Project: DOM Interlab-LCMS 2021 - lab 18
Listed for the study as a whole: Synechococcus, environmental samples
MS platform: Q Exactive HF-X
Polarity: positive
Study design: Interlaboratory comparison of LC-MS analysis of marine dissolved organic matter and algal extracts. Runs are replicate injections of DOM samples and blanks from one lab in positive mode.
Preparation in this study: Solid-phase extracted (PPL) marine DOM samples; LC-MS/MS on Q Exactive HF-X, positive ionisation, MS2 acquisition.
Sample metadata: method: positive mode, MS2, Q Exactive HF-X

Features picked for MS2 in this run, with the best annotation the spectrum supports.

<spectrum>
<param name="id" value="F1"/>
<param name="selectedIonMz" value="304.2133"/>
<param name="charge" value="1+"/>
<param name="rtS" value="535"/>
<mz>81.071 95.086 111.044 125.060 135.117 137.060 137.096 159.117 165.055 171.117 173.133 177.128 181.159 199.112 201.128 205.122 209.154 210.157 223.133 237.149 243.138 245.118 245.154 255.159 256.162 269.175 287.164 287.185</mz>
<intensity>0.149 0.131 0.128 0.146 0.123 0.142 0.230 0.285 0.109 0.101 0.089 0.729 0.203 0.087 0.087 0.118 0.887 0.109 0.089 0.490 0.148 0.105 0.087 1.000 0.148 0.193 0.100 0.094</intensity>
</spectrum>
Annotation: Composition C15H30NO5+; not identified further. (p = 1.00).
Peak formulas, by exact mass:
- 81.071 C6H9+
- 95.086 C7H11+
- 111.044 C6H7O2+
- 125.060 C7H9O2+
- 135.117 C10H15+
- 137.060 C8H9O2+
- 137.096 C9H13O+
- 159.117 C12H15+
- 165.055 C9H9O3+
- 171.117 C13H15+
- 173.133 C13H17+
- 177.128 C12H17O+
- 181.159 C12H21O+
- 201.128 C14H17O+
- 205.122 C13H17O2+
- 209.154 C13H21O2+
- 223.133 C13H19O3+
- 237.149 C14H21O3+
- 255.159 C14H23O4+
- 269.175 C15H25O4+
- 287.185 C15H27O5+

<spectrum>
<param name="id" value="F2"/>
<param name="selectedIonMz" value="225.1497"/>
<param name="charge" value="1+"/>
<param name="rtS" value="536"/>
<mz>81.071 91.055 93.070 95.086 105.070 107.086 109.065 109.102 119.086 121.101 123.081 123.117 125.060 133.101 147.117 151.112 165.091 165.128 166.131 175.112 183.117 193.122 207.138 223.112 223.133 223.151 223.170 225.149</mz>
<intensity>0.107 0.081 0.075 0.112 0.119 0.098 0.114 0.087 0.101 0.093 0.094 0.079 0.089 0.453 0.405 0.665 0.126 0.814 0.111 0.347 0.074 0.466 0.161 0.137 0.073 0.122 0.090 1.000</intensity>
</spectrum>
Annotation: Composition C13H21O3+; not identified further. (p = 1.00).
Peak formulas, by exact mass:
- 81.071 C6H9+
- 91.055 C7H7+
- 93.070 C7H9+
- 95.086 C7H11+
- 105.070 C8H9+
- 107.086 C8H11+
- 109.065 C7H9O+
- 109.102 C8H13+
- 119.086 C9H11+
- 121.101 C9H13+
- 123.081 C8H11O+
- 123.117 C9H15+
- 125.060 C7H9O2+
- 133.101 C10H13+
- 147.117 C11H15+
- 151.112 C10H15O+
- 165.091 C10H13O2+
- 165.128 C11H17O+
- 175.112 C12H15O+
- 193.122 C12H17O2+
- 207.138 C13H19O2+
- 225.149 C13H21O3+ precursor

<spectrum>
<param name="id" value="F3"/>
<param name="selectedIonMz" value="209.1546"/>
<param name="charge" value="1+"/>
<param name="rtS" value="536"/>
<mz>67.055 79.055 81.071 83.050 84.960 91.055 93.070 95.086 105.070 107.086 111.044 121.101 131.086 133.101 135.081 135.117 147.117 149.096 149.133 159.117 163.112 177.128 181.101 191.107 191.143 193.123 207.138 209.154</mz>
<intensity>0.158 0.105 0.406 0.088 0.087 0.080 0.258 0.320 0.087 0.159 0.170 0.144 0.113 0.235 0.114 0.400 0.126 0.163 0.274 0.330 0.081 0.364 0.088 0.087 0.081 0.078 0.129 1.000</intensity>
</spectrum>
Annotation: Composition C13H21O2+; not identified further. (p = 1.00) Possibly an in-source product of F1.
Peak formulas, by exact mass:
- 67.055 C5H7+
- 79.055 C6H7+
- 81.071 C6H9+
- 83.050 C5H7O+
- 91.055 C7H7+
- 93.070 C7H9+
- 95.086 C7H11+
- 105.070 C8H9+
- 107.086 C8H11+
- 111.044 C6H7O2+
- 121.101 C9H13+
- 131.086 C10H11+
- 133.101 C10H13+
- 135.081 C9H11O+
- 135.117 C10H15+
- 147.117 C11H15+
- 149.096 C10H13O+
- 149.133 C11H17+
- 159.117 C12H15+
- 163.112 C11H15O+
- 177.128 C12H17O+
- 191.143 C13H19O+
- 193.123 C12H17O2+
- 209.154 C13H21O2+ precursor

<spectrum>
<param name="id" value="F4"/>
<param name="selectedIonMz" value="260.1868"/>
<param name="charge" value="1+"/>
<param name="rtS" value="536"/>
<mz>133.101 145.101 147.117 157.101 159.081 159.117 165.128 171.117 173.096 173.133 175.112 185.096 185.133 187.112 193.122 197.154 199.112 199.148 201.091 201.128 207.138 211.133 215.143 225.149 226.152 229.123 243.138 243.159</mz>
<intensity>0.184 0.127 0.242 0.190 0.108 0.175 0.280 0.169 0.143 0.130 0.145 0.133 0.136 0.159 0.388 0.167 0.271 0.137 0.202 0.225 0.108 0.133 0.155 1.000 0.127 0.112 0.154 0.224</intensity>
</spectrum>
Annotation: Likely formula C13H22O4 ([M+NH4]+, ion C13H26NO4+). (p = 0.99).
Peak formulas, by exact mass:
- 133.101 C10H13+
- 145.101 C11H13+
- 147.117 C11H15+
- 157.101 C12H13+
- 159.117 C12H15+
- 165.128 C11H17O+
- 171.117 C13H15+
- 175.112 C12H15O+
- 193.122 C12H17O2+
- 197.154 C12H21O2+
- 207.138 C13H19O2+
- 211.133 C12H19O3+
- 225.149 C13H21O3+
- 243.159 C13H23O4+

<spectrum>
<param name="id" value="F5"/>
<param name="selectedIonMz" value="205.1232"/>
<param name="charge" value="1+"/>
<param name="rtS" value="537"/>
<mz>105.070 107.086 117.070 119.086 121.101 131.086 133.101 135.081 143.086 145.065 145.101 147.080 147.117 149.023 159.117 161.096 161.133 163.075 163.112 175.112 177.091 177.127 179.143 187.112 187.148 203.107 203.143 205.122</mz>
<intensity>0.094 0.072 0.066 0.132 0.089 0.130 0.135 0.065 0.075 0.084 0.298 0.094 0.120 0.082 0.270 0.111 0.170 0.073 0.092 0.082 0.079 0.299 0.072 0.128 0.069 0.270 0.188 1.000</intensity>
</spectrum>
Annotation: Composition C13H17O2+; not identified further. (p = 1.00).
Peak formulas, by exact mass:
- 105.070 C8H9+
- 107.086 C8H11+
- 117.070 C9H9+
- 119.086 C9H11+
- 121.101 C9H13+
- 131.086 C10H11+
- 133.101 C10H13+
- 135.081 C9H11O+
- 143.086 C11H11+
- 145.065 C10H9O+
- 145.101 C11H13+
- 147.080 C10H11O+
- 147.117 C11H15+
- 159.117 C12H15+
- 161.096 C11H13O+
- 161.133 C12H17+
- 163.075 C10H11O2+
- 163.112 C11H15O+
- 175.112 C12H15O+
- 177.091 C11H13O2+
- 177.127 C12H17O+
- 187.112 C13H15O+
- 205.122 C13H17O2+ precursor

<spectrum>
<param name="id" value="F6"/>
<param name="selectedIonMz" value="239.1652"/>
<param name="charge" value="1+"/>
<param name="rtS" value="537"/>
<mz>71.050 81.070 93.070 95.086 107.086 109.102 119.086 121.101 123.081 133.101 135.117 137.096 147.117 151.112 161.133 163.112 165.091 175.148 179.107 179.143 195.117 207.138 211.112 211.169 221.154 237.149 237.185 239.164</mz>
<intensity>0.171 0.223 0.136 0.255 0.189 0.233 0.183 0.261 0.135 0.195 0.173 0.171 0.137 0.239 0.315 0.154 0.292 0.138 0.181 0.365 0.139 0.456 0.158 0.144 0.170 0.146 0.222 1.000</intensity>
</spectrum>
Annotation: Composition C14H23O3+; not identified further. (p = 1.00).
Peak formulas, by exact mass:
- 71.050 C4H7O+
- 81.070 C6H9+
- 93.070 C7H9+
- 95.086 C7H11+
- 107.086 C8H11+
- 109.102 C8H13+
- 119.086 C9H11+
- 121.101 C9H13+
- 123.081 C8H11O+
- 133.101 C10H13+
- 135.117 C10H15+
- 137.096 C9H13O+
- 147.117 C11H15+
- 151.112 C10H15O+
- 161.133 C12H17+
- 163.112 C11H15O+
- 165.091 C10H13O2+
- 175.148 C13H19+
- 179.107 C11H15O2+
- 179.143 C12H19O+
- 207.138 C13H19O2+
- 211.169 C13H23O2+
- 221.154 C14H21O2+
- 239.164 C14H23O3+ precursor

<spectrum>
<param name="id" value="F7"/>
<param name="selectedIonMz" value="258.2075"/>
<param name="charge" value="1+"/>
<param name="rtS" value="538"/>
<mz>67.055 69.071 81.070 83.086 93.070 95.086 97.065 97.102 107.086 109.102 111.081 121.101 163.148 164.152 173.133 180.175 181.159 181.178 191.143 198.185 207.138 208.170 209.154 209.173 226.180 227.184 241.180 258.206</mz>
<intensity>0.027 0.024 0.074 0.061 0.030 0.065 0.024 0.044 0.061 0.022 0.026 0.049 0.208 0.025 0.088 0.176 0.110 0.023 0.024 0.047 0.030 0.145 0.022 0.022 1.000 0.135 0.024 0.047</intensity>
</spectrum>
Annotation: Composition C14H28NO3+; not identified further. Class: Fatty Acyls. (p = 1.00).
Peak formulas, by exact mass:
- 81.070 C6H9+
- 83.086 C6H11+
- 95.086 C7H11+
- 97.102 C7H13+
- 107.086 C8H11+
- 121.101 C9H13+
- 163.148 C12H19+
- 173.133 C13H17+
- 180.175 C12H22N+
- 181.159 C12H21O+
- 198.185 C12H24NO+
- 208.170 C13H22NO+
- 226.180 C13H24NO2+
- 258.206 C14H28NO3+ precursor

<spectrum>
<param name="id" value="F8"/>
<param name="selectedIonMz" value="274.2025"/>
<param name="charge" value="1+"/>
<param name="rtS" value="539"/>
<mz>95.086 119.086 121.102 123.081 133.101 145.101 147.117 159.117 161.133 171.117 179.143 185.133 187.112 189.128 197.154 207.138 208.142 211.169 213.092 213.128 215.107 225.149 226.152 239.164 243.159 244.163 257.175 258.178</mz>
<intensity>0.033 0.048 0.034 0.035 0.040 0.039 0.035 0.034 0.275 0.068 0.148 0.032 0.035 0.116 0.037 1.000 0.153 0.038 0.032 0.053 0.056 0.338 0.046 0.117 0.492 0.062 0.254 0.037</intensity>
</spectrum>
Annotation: Composition C14H28NO4+; not identified further. (p = 1.00).
Peak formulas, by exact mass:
- 119.086 C9H11+
- 133.101 C10H13+
- 161.133 C12H17+
- 171.117 C13H15+
- 179.143 C12H19O+
- 189.128 C13H17O+
- 207.138 C13H19O2+
- 225.149 C13H21O3+
- 239.164 C14H23O3+
- 243.159 C13H23O4+
- 257.175 C14H25O4+

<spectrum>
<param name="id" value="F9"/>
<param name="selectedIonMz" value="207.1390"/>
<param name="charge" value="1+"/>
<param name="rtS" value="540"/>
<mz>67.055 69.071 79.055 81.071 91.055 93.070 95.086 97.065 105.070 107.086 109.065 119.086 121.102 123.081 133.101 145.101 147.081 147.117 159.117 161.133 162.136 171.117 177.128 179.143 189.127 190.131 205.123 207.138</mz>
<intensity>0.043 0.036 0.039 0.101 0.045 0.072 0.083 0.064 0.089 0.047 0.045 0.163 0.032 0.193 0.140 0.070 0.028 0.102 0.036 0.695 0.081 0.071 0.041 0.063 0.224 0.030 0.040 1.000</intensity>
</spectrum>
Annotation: Composition C13H19O2+; not identified further. (p = 1.00).
Peak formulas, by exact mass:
- 67.055 C5H7+
- 69.071 C5H9+
- 79.055 C6H7+
- 81.071 C6H9+
- 91.055 C7H7+
- 93.070 C7H9+
- 95.086 C7H11+
- 97.065 C6H9O+
- 105.070 C8H9+
- 107.086 C8H11+
- 109.065 C7H9O+
- 119.086 C9H11+
- 121.102 C9H13+
- 123.081 C8H11O+
- 133.101 C10H13+
- 145.101 C11H13+
- 147.081 C10H11O+
- 147.117 C11H15+
- 159.117 C12H15+
- 161.133 C12H17+
- 171.117 C13H15+
- 177.128 C12H17O+
- 179.143 C12H19O+
- 189.127 C13H17O+
- 207.138 C13H19O2+ precursor

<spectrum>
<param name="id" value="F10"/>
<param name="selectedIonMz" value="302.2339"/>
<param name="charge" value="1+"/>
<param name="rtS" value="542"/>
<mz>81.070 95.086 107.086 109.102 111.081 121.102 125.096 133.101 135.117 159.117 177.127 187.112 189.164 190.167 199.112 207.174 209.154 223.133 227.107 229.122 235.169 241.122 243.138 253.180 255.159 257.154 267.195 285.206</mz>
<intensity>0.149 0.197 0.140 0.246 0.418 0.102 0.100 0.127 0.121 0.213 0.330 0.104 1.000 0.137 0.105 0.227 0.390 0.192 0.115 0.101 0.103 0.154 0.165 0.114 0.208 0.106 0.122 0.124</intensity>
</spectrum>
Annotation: Likely formula C16H28O4 ([M+NH4]+, ion C16H32NO4+). (p = 0.98).
Peak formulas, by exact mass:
- 81.070 C6H9+
- 95.086 C7H11+
- 107.086 C8H11+
- 109.102 C8H13+
- 111.081 C7H11O+
- 121.102 C9H13+
- 125.096 C8H13O+
- 133.101 C10H13+
- 135.117 C10H15+
- 159.117 C12H15+
- 189.164 C14H21+
- 207.174 C14H23O+
- 209.154 C13H21O2+
- 235.169 C15H23O2+
- 253.180 C15H25O3+
- 267.195 C16H27O3+
- 285.206 C16H29O4+

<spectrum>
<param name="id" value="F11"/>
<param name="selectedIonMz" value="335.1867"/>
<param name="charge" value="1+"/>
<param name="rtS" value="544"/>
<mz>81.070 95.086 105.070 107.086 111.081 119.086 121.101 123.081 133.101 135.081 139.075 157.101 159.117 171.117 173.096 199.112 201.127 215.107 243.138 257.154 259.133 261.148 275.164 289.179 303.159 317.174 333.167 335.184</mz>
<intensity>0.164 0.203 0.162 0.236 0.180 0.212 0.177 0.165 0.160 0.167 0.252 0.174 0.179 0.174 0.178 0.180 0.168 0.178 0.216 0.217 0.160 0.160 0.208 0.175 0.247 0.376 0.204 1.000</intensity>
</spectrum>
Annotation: No annotation.

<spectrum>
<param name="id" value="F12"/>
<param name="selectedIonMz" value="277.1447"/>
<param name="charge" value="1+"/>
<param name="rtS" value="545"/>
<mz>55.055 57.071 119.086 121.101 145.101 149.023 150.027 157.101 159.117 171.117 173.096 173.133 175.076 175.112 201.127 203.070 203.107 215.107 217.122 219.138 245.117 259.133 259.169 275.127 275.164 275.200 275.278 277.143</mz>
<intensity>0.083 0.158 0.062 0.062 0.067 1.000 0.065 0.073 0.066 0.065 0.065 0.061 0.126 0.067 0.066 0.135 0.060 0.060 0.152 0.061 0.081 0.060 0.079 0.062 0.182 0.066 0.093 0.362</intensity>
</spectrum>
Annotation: Composition C16H21O4+; not identified further. (p = 1.00).
Peak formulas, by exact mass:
- 55.055 C4H7+
- 57.071 C4H9+
- 119.086 C9H11+
- 121.101 C9H13+
- 145.101 C11H13+
- 149.023 C8H5O3+
- 157.101 C12H13+
- 159.117 C12H15+
- 171.117 C13H15+
- 173.096 C12H13O+
- 173.133 C13H17+
- 175.076 C11H11O2+
- 175.112 C12H15O+
- 201.127 C14H17O+
- 203.070 C12H11O3+
- 203.107 C13H15O2+
- 215.107 C14H15O2+
- 217.122 C14H17O2+
- 219.138 C14H19O2+
- 245.117 C15H17O3+
- 259.133 C16H19O3+
- 277.143 C16H21O4+ precursor

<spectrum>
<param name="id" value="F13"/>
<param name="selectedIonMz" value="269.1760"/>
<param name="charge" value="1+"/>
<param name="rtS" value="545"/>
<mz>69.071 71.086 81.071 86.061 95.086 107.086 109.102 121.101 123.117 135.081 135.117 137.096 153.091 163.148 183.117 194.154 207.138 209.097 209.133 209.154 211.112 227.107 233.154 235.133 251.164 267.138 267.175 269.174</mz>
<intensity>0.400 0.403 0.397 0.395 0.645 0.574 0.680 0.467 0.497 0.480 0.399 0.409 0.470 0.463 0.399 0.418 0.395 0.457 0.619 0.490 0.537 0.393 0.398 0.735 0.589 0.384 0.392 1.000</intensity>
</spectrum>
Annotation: Likely formula C15H24O4 ([M+H]+, ion C15H25O4+). (p = 0.94).
Peak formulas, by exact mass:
- 69.071 C5H9+
- 71.086 C5H11+
- 81.071 C6H9+
- 95.086 C7H11+
- 107.086 C8H11+
- 109.102 C8H13+
- 121.101 C9H13+
- 123.117 C9H15+
- 135.081 C9H11O+
- 135.117 C10H15+
- 137.096 C9H13O+
- 153.091 C9H13O2+
- 163.148 C12H19+
- 183.117 C14H15+
- 207.138 C13H19O2+
- 209.154 C13H21O2+
- 233.154 C15H21O2+
- 235.133 C14H19O3+
- 251.164 C15H23O3+
- 269.174 C15H25O4+ precursor

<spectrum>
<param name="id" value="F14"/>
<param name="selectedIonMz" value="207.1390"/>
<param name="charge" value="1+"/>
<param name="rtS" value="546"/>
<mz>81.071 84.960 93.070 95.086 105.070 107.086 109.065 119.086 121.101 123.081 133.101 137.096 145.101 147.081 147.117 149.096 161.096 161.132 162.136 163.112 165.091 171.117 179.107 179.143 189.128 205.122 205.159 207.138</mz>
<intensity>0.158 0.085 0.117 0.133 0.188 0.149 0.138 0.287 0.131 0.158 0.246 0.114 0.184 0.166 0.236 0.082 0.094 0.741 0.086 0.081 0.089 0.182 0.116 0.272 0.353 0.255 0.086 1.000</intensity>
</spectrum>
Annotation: Composition C13H19O2+; not identified further. (p = 1.00).
Peak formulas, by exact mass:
- 81.071 C6H9+
- 93.070 C7H9+
- 95.086 C7H11+
- 105.070 C8H9+
- 107.086 C8H11+
- 109.065 C7H9O+
- 119.086 C9H11+
- 121.101 C9H13+
- 123.081 C8H11O+
- 133.101 C10H13+
- 137.096 C9H13O+
- 145.101 C11H13+
- 147.081 C10H11O+
- 147.117 C11H15+
- 149.096 C10H13O+
- 161.096 C11H13O+
- 161.132 C12H17+
- 163.112 C11H15O+
- 165.091 C10H13O2+
- 171.117 C13H15+
- 179.107 C11H15O2+
- 179.143 C12H19O+
- 189.128 C13H17O+
- 207.138 C13H19O2+ precursor

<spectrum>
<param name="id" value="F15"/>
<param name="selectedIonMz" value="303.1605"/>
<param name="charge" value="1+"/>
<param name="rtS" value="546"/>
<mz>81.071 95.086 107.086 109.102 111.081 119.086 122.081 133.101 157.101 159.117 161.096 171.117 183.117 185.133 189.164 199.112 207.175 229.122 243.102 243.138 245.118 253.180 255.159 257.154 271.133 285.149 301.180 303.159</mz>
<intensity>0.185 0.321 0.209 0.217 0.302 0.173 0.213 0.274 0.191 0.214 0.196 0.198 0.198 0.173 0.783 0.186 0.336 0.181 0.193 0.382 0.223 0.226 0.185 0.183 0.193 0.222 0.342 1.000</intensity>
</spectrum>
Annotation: Composition C18H23O4+; not identified further. (p = 0.98).
Peak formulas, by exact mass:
- 81.071 C6H9+
- 95.086 C7H11+
- 107.086 C8H11+
- 109.102 C8H13+
- 111.081 C7H11O+
- 119.086 C9H11+
- 133.101 C10H13+
- 157.101 C12H13+
- 159.117 C12H15+
- 161.096 C11H13O+
- 171.117 C13H15+
- 183.117 C14H15+
- 185.133 C14H17+
- 189.164 C14H21+
- 199.112 C14H15O+
- 229.122 C15H17O2+
- 243.102 C15H15O3+
- 243.138 C16H19O2+
- 245.118 C15H17O3+
- 257.154 C17H21O2+
- 271.133 C17H19O3+
- 285.149 C18H21O3+
- 303.159 C18H23O4+ precursor

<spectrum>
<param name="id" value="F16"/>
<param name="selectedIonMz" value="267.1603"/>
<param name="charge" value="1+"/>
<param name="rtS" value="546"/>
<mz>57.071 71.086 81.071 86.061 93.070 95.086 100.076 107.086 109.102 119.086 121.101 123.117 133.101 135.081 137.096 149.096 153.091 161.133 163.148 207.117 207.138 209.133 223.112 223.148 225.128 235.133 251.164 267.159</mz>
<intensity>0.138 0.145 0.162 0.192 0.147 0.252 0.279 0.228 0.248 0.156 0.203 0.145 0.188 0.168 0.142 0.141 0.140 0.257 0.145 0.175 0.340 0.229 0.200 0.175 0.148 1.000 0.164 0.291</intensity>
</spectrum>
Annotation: Composition C15H23O4+; not identified further. (p = 0.99).
Peak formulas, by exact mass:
- 57.071 C4H9+
- 71.086 C5H11+
- 81.071 C6H9+
- 93.070 C7H9+
- 95.086 C7H11+
- 107.086 C8H11+
- 109.102 C8H13+
- 119.086 C9H11+
- 121.101 C9H13+
- 123.117 C9H15+
- 133.101 C10H13+
- 135.081 C9H11O+
- 137.096 C9H13O+
- 149.096 C10H13O+
- 153.091 C9H13O2+
- 161.133 C12H17+
- 163.148 C12H19+
- 207.138 C13H19O2+
- 235.133 C14H19O3+
- 267.159 C15H23O4+ precursor

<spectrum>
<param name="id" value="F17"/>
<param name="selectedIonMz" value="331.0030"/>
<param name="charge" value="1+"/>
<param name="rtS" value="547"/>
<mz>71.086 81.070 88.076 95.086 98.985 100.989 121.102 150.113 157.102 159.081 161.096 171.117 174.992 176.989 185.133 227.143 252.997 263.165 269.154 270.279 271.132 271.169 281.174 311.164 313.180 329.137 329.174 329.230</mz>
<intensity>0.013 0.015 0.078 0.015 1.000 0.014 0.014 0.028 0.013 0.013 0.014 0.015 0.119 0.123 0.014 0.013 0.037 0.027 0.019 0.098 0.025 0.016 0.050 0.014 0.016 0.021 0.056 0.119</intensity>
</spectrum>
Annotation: No annotation.

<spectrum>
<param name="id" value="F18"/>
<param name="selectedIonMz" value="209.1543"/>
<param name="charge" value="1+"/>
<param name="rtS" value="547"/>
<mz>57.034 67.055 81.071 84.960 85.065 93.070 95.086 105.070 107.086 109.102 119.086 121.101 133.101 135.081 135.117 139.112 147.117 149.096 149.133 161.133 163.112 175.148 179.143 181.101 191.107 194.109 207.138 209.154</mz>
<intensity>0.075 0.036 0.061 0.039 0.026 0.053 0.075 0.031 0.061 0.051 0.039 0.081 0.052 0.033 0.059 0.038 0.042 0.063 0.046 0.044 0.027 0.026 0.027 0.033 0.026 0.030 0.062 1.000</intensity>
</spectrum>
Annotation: Composition C13H21O2+; not identified further. (p = 0.99).
Peak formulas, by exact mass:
- 57.034 C3H5O+
- 67.055 C5H7+
- 81.071 C6H9+
- 85.065 C5H9O+
- 93.070 C7H9+
- 95.086 C7H11+
- 105.070 C8H9+
- 107.086 C8H11+
- 109.102 C8H13+
- 119.086 C9H11+
- 121.101 C9H13+
- 133.101 C10H13+
- 135.081 C9H11O+
- 135.117 C10H15+
- 139.112 C9H15O+
- 147.117 C11H15+
- 149.096 C10H13O+
- 149.133 C11H17+
- 161.133 C12H17+
- 163.112 C11H15O+
- 179.143 C12H19O+
- 209.154 C13H21O2+ precursor

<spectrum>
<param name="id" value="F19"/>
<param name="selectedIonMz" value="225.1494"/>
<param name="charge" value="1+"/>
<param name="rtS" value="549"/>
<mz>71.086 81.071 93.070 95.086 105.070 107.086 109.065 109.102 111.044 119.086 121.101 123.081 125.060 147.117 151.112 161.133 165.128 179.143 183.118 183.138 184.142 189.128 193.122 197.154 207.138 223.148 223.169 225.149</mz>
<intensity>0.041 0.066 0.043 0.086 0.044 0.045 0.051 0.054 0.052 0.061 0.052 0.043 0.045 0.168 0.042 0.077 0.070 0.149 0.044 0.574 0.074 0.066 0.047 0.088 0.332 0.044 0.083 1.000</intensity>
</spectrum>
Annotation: Composition C13H21O3+; not identified further. (p = 1.00).
Peak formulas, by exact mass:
- 71.086 C5H11+
- 81.071 C6H9+
- 93.070 C7H9+
- 95.086 C7H11+
- 105.070 C8H9+
- 107.086 C8H11+
- 109.065 C7H9O+
- 109.102 C8H13+
- 111.044 C6H7O2+
- 119.086 C9H11+
- 121.101 C9H13+
- 123.081 C8H11O+
- 125.060 C7H9O2+
- 147.117 C11H15+
- 151.112 C10H15O+
- 161.133 C12H17+
- 165.128 C11H17O+
- 179.143 C12H19O+
- 183.138 C11H19O2+
- 189.128 C13H17O+
- 193.122 C12H17O2+
- 197.154 C12H21O2+
- 207.138 C13H19O2+
- 225.149 C13H21O3+ precursor

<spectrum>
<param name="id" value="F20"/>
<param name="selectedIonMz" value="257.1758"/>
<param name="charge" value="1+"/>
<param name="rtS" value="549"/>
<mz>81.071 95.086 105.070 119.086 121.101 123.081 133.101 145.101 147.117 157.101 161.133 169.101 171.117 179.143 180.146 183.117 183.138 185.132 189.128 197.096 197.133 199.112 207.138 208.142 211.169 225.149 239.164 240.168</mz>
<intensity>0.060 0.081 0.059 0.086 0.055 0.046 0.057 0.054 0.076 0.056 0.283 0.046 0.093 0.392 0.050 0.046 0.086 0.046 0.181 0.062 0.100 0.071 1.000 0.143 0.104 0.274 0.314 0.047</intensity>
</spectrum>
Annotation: Likely formula C14H24O4 ([M+H]+, ion C14H25O4+). (p = 0.88).
Peak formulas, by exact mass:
- 81.071 C6H9+
- 95.086 C7H11+
- 105.070 C8H9+
- 119.086 C9H11+
- 121.101 C9H13+
- 123.081 C8H11O+
- 133.101 C10H13+
- 145.101 C11H13+
- 147.117 C11H15+
- 157.101 C12H13+
- 161.133 C12H17+
- 169.101 C13H13+
- 171.117 C13H15+
- 179.143 C12H19O+
- 183.138 C11H19O2+
- 185.132 C14H17+
- 189.128 C13H17O+
- 207.138 C13H19O2+
- 211.169 C13H23O2+
- 225.149 C13H21O3+
- 239.164 C14H23O3+

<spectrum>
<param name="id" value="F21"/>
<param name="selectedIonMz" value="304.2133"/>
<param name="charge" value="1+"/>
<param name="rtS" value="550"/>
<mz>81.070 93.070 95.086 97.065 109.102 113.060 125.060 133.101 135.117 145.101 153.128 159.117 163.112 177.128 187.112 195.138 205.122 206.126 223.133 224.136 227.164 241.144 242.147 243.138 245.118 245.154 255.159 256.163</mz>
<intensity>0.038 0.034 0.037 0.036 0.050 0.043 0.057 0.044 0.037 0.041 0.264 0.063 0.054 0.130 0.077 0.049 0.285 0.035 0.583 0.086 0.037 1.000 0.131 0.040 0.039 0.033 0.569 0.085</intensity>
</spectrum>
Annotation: Likely formula C15H26O5 ([M+NH4]+, ion C15H30NO5+). (p = 0.96).
Peak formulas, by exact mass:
- 109.102 C8H13+
- 113.060 C6H9O2+
- 125.060 C7H9O2+
- 133.101 C10H13+
- 145.101 C11H13+
- 153.128 C10H17O+
- 159.117 C12H15+
- 163.112 C11H15O+
- 177.128 C12H17O+
- 187.112 C13H15O+
- 195.138 C12H19O2+
- 205.122 C13H17O2+
- 223.133 C13H19O3+
- 241.144 C13H21O4+
- 255.159 C14H23O4+

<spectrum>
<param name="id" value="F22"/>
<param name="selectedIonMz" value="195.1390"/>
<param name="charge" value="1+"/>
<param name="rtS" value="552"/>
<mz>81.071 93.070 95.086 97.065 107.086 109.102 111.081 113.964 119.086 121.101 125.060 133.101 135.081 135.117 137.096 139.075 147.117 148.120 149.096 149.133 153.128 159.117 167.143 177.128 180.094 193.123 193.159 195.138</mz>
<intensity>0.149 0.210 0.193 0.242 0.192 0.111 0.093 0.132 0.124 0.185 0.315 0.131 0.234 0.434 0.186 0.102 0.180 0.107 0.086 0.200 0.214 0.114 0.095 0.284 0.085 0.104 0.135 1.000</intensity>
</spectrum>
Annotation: Composition C12H19O2+; not identified further. (p = 1.00).
Peak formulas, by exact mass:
- 81.071 C6H9+
- 93.070 C7H9+
- 95.086 C7H11+
- 97.065 C6H9O+
- 107.086 C8H11+
- 109.102 C8H13+
- 111.081 C7H11O+
- 119.086 C9H11+
- 121.101 C9H13+
- 125.060 C7H9O2+
- 133.101 C10H13+
- 135.081 C9H11O+
- 135.117 C10H15+
- 137.096 C9H13O+
- 139.075 C8H11O2+
- 147.117 C11H15+
- 149.096 C10H13O+
- 149.133 C11H17+
- 153.128 C10H17O+
- 159.117 C12H15+
- 167.143 C11H19O+
- 177.128 C12H17O+
- 195.138 C12H19O2+ precursor
